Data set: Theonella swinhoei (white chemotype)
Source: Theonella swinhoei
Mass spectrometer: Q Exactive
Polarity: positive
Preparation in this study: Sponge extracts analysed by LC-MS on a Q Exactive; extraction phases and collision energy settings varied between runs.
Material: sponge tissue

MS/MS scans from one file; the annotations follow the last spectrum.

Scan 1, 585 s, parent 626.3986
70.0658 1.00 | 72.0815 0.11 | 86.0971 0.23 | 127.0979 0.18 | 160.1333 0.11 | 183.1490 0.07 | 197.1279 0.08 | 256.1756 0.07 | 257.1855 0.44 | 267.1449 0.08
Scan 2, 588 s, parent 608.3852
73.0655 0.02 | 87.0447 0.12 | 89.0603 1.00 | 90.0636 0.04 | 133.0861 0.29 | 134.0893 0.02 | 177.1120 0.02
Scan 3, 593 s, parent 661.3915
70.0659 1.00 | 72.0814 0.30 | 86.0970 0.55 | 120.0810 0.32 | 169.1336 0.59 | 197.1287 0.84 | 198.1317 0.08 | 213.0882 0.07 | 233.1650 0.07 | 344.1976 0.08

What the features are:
1 (626.3986): The ion is C28H52N9O7+.
Peak assignments: m/z 70.0658 C4H8N+; m/z 72.0815 C4H10N+; m/z 86.0971 C5H12N+; m/z 127.0979 C5H11N4+; m/z 160.1333 C8H18NO2+; m/z 267.1449 C11H23O7+
2 (608.3852): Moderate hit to HO-PEG13-OH, OCCOCCOCCOCCOCCOCCOCCOCCOCCOCCOCCOCCOCCO; C26H54O14 as [M+NH4]+. The formula is firmer than the structure.
Peak assignments: m/z 73.0655 C4H9O+; m/z 87.0447 C4H7O2+; m/z 89.0603 C4H9O2+; m/z 133.0861 C6H13O3+; m/z 177.1120 C8H17O4+
3 (661.3915): C33H53N6O8+; most likely C33H52N6O8 as [M+H]+. No structure assigned.
Peak assignments: m/z 70.0659 C4H8N+; m/z 72.0814 C4H10N+; m/z 86.0970 C5H12N+; m/z 120.0810 C8H10N+; m/z 169.1336 C9H17N2O+; m/z 197.1287 C10H17N2O2+; m/z 233.1650 C14H21N2O+; m/z 344.1976 C19H26N3O3+
